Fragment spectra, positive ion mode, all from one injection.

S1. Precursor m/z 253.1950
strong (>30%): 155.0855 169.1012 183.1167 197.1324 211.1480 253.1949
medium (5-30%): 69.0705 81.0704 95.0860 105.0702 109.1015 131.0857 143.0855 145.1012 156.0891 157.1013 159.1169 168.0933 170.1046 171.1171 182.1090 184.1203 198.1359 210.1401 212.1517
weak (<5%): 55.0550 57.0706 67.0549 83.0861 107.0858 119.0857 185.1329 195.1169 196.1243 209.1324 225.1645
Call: Ion formula C19H25+; adduct and structure open. (p = 1.00). Eluted at 7.4 min.
Peak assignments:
55.0550 = C4H7+
57.0706 = C4H9+
69.0705 = C5H9+
81.0704 = C6H9+
83.0861 = C6H11+
95.0860 = C7H11+
105.0702 = C8H9+
109.1015 = C8H13+
143.0855 = C11H11+
155.0855 = C12H11+ (C7H14 lost)
157.1013 = C12H13+ (C7H12 lost)
169.1012 = C13H13+ (C6H12 lost)
171.1171 = C13H15+ (C6H10 lost)
183.1167 = C14H15+ (C5H10 lost)
185.1329 = C14H17+ (C5H8 lost)
195.1169 = C15H15+ (C4H10 lost)
197.1324 = C15H17+ (C4H8 lost)
211.1480 = C16H19+ (C3H6 lost)
225.1645 = C17H21+ (C2H4 lost)
253.1949 = C19H25+ precursor

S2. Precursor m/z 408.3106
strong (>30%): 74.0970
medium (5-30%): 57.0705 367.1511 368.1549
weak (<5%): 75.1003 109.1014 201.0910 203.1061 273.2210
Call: Ion formula C24H42NO4+; adduct and structure open. (p = 0.95). Eluted at 7.4 min.
Peak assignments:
57.0705 = C4H9+
74.0970 = C4H12N+

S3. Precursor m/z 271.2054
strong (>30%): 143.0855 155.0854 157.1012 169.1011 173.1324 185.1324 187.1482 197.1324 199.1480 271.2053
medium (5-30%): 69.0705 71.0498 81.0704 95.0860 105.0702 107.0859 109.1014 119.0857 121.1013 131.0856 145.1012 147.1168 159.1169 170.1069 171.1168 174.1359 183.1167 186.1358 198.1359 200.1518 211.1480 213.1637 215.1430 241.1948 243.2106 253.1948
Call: Ion formula C19H27O+; adduct and structure open. (p = 1.00). Eluted at 7.4 min.
Peak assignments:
69.0705 = C5H9+
71.0498 = C4H7O+
81.0704 = C6H9+
95.0860 = C7H11+
105.0702 = C8H9+
107.0859 = C8H11+
109.1014 = C8H13+
119.0857 = C9H11+
143.0855 = C11H11+
155.0854 = C12H11+
157.1012 = C12H13+
169.1011 = C13H13+
171.1168 = C13H15+
183.1167 = C14H15+ (C5H12O lost)
185.1324 = C14H17+ (C5H10O lost)
187.1482 = C14H19+ (C5H8O lost)
197.1324 = C15H17+ (C4H10O lost)
199.1480 = C15H19+ (C4H8O lost)
211.1480 = C16H19+ (C3H8O lost)
213.1637 = C16H21+ (C3H6O lost)
215.1430 = C15H19O+ (C4H8 lost)
241.1948 = C18H25+ (CH2O lost)
243.2106 = C18H27+ (CO lost)
253.1948 = C19H25+ (H2O lost)
271.2053 = C19H27O+ precursor

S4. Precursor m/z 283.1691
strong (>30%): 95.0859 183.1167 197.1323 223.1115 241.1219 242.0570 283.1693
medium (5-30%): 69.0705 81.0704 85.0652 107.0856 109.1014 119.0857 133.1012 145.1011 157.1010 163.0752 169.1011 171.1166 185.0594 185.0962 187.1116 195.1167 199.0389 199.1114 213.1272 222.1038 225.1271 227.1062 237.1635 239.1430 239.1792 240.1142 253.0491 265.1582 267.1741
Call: Ion formula C19H23O2+; adduct and structure open. (p = 1.00). Eluted at 7.3 min.
Peak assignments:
69.0705 = C5H9+
81.0704 = C6H9+
85.0652 = C5H9O+
95.0859 = C7H11+
107.0856 = C8H11+
109.1014 = C8H13+
119.0857 = C9H11+
157.1010 = C12H13+
163.0752 = C10H11O2+
169.1011 = C13H13+
171.1166 = C13H15+
183.1167 = C14H15+
185.0594 = C12H9O2+ (C7H14 lost)
185.0962 = C13H13O+ (C6H10O lost)
187.1116 = C13H15O+ (C6H8O lost)
195.1167 = C15H15+ (C4H8O2 lost)
197.1323 = C15H17+ (C4H6O2 lost)
199.1114 = C14H15O+ (C5H8O lost)
213.1272 = C15H17O+ (C4H6O lost)
222.1038 = C16H14O+•
223.1115 = C16H15O+ (C3H8O lost)
225.1271 = C16H17O+ (C3H6O lost)
227.1062 = C15H15O2+ (C4H8 lost)
237.1635 = C18H21+ (CH2O2 lost)
239.1430 = C17H19O+ (C2H4O lost)
239.1792 = C18H23+ (CO2 lost)
240.1142 = C16H16O2+•
241.1219 = C16H17O2+ (C3H6 lost)
265.1582 = C19H21O+ (H2O lost)
283.1693 = C19H23O2+ precursor

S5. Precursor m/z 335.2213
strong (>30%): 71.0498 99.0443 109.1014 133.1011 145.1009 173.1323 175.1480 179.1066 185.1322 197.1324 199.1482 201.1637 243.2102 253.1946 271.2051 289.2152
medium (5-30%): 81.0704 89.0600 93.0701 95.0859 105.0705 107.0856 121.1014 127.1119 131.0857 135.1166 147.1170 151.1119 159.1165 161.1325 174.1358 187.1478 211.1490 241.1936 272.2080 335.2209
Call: C20H31O4+; most likely C20H30O4 as [M+H]+. No structure assigned. (p = 0.96). Eluted at 7.4 min.
Peak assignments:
71.0498 = C4H7O+
81.0704 = C6H9+
93.0701 = C7H9+
95.0859 = C7H11+
99.0443 = C5H7O2+
105.0705 = C8H9+
107.0856 = C8H11+
109.1014 = C8H13+
127.1119 = C8H15O+
151.1119 = C10H15O+
161.1325 = C12H17+
175.1480 = C13H19+
179.1066 = C11H15O2+
185.1322 = C14H17+
187.1478 = C14H19+
199.1482 = C15H19+
201.1637 = C15H21+
243.2102 = C18H27+ (C2H4O4 lost)
253.1946 = C19H25+ (CH6O4 lost)
271.2051 = C19H27O+ (CH2O2 + H2O lost)
335.2209 = C20H31O4+ precursor

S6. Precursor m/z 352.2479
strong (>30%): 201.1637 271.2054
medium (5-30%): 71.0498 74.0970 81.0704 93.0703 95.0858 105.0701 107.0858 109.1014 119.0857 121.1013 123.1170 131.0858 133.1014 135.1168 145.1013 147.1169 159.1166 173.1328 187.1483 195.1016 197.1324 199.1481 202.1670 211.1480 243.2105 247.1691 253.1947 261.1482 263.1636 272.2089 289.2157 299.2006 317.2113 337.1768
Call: C20H34NO4+; most likely C20H30O4 as [M+NH4]+. No structure assigned. (p = 0.94). Eluted at 7.4 min.
Ranked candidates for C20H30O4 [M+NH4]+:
CC12CCC3(C1)C(=O)CC1C(C)(C(=O)O)CCCC1(C)C3C(O)C2 6%
CC12CCOC1C1C(=O)CC3C(C)(C(=O)O)CCCC3(C)C1CC2 5%
other 89%
Peak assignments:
71.0498 = C4H7O+
81.0704 = C6H9+
93.0703 = C7H9+
95.0858 = C7H11+
105.0701 = C8H9+
107.0858 = C8H11+
109.1014 = C8H13+
119.0857 = C9H11+
187.1483 = C14H19+
195.1016 = C11H15O3+
201.1637 = C15H21+
243.2105 = C18H27+
247.1691 = C16H23O2+
253.1947 = C19H25+ (CH9NO4 lost)
271.2054 = C19H27O+ (CH7NO3 lost)
289.2157 = C19H29O2+ (CH5NO2 lost)
299.2006 = C20H27O2+ (2 H2O + NH3 lost)
317.2113 = C20H29O3+ (H2O + NH3 lost)

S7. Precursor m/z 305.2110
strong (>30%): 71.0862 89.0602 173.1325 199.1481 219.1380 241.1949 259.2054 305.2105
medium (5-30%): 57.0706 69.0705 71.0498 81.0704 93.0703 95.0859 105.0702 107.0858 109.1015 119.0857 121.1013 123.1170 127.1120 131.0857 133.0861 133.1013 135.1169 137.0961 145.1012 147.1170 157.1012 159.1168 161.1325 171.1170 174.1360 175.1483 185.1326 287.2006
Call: C19H29O3+; most likely C19H28O3 as [M+H]+. No structure assigned. (p = 0.97). Eluted at 7.4 min.
Peak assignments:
57.0706 = C4H9+
69.0705 = C5H9+
71.0498 = C4H7O+
71.0862 = C5H11+
81.0704 = C6H9+
93.0703 = C7H9+
95.0859 = C7H11+
105.0702 = C8H9+
107.0858 = C8H11+
109.1015 = C8H13+
119.0857 = C9H11+
127.1120 = C8H15O+
137.0961 = C9H13O+
157.1012 = C12H13+
161.1325 = C12H17+
171.1170 = C13H15+
175.1483 = C13H19+
185.1326 = C14H17+
199.1481 = C15H19+
219.1380 = C14H19O2+ (C5H10O lost)
241.1949 = C18H25+ (CH2O2 + H2O lost)
259.2054 = C18H27O+ (CH2O2 lost)
287.2006 = C19H27O2+ (H2O lost)
305.2105 = C19H29O3+ precursor

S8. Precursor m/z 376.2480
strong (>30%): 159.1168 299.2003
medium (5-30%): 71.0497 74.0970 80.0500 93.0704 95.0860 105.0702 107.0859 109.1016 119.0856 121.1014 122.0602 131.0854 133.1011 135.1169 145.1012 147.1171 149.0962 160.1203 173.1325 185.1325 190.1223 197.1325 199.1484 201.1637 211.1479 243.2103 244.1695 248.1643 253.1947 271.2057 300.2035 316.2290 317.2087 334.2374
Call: Ion formula C22H34NO4+; adduct and structure open. (p = 1.00). Eluted at 7.4 min.
Peak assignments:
71.0497 = C4H7O+
93.0704 = C7H9+
95.0860 = C7H11+
105.0702 = C8H9+
107.0859 = C8H11+
109.1016 = C8H13+
119.0856 = C9H11+
185.1325 = C14H17+
190.1223 = C12H16NO+
197.1325 = C15H17+
199.1484 = C15H19+
201.1637 = C15H21+
211.1479 = C16H19+
243.2103 = C18H27+
244.1695 = C16H22NO+
248.1643 = C15H22NO2+
253.1947 = C19H25+
271.2057 = C19H27O+
299.2003 = C20H27O2+ (C2H7NO2 lost)
334.2374 = C20H32NO3+ (C2H2O lost)

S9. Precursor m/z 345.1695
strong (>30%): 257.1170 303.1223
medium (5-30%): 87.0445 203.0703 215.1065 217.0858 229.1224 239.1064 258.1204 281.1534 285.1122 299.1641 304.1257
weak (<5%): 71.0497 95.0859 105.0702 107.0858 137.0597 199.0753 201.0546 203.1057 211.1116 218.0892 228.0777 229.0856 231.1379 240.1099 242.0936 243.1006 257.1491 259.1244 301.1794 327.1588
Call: Ion formula C20H25O5+; adduct and structure open. (p = 1.00). Eluted at 7.4 min.
Peak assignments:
87.0445 = C4H7O2+
105.0702 = C8H9+
201.0546 = C12H9O3+
203.0703 = C12H11O3+
215.1065 = C14H15O2+
217.0858 = C13H13O3+
229.0856 = C14H13O3+
229.1224 = C15H17O2+
239.1064 = C16H15O2+
257.1170 = C16H17O3+ (C4H8O2 lost)
281.1534 = C19H21O2+ (CH2O2 + H2O lost)
285.1122 = C17H17O4+ (C3H8O lost)
299.1641 = C19H23O3+ (CH2O2 lost)
303.1223 = C17H19O5+ (C3H6 lost)
327.1588 = C20H23O4+ (H2O lost)

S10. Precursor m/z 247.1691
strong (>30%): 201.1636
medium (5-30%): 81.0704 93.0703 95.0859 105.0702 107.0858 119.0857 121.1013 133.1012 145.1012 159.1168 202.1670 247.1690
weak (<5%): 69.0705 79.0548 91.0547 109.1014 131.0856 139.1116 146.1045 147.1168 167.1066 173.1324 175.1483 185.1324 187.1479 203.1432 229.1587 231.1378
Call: Ion formula C16H23O2+; adduct and structure open. (p = 1.00) Co-elutes with S6, which gives this ion as a fragment: possibly formed in the source. Eluted at 7.4 min.
Peak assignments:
81.0704 = C6H9+
93.0703 = C7H9+
95.0859 = C7H11+
105.0702 = C8H9+
107.0858 = C8H11+
119.0857 = C9H11+
139.1116 = C9H15O+
187.1479 = C14H19+ (C2H4O2 lost)
201.1636 = C15H21+ (CH2O2 lost)
231.1378 = C15H19O2+ (CH4 lost)
247.1690 = C16H23O2+ precursor

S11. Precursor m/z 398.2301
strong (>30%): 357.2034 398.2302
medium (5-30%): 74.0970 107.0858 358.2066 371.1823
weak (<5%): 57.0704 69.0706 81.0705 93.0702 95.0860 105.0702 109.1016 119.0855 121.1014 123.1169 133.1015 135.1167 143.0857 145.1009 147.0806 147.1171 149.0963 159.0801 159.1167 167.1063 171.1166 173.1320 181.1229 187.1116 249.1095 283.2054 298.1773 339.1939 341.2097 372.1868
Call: Ion formula C22H33NNaO4+; adduct and structure open. This ion alone may not settle the call. (p = 0.98). Eluted at 7.4 min.
Peak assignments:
57.0704 = C4H9+
69.0706 = C5H9+
74.0970 = C4H12N+
81.0705 = C6H9+
93.0702 = C7H9+
95.0860 = C7H11+
105.0702 = C8H9+
107.0858 = C8H11+
109.1016 = C8H13+
119.0855 = C9H11+
143.0857 = C11H11+
147.0806 = C10H11O+
159.0801 = C11H11O+
167.1063 = C10H15O2+
171.1166 = C13H15+
181.1229 = C11H17O2+
187.1116 = C13H15O+
249.1095 = C12H18NaO4+
283.2054 = C20H27O+
298.1773 = C17H25NNaO2+
339.1939 = C20H28NaO3+ (C2H5NO lost)
341.2097 = C20H30NaO3+ (C2H3NO lost)
357.2034 = C20H30NaO4+ (C2H3N lost)
398.2302 = C22H33NNaO4+ precursor

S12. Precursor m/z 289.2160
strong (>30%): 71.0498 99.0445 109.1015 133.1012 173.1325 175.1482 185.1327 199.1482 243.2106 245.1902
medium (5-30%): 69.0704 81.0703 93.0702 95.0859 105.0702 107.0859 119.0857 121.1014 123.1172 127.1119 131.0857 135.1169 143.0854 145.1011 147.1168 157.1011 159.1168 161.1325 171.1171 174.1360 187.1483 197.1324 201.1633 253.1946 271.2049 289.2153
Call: Ion formula C19H29O2+; adduct and structure open. (p = 1.00). Eluted at 7.4 min.
Peak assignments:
69.0704 = C5H9+
71.0498 = C4H7O+
81.0703 = C6H9+
93.0702 = C7H9+
95.0859 = C7H11+
99.0445 = C5H7O2+
105.0702 = C8H9+
107.0859 = C8H11+
109.1015 = C8H13+
119.0857 = C9H11+
127.1119 = C8H15O+
143.0854 = C11H11+
157.1011 = C12H13+
161.1325 = C12H17+
171.1171 = C13H15+
175.1482 = C13H19+
185.1327 = C14H17+
187.1483 = C14H19+
199.1482 = C15H19+ (C4H10O2 lost)
201.1633 = C15H21+ (C4H8O2 lost)
243.2106 = C18H27+ (CH2O2 lost)
245.1902 = C17H25O+ (C2H4O lost)
253.1946 = C19H25+ (2 H2O lost)
289.2153 = C19H29O2+ precursor

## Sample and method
Source given for the study: environmental samples
Mass spectrometer: Q Exactive HF
Preparation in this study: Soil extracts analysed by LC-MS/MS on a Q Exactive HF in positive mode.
Method: positive mode LC-MS/MS, Q Exactive HF
Material: forest soil
Setting: forest
Dataset: Tuebingen Forest Soil Meta-Metabolome
Accession: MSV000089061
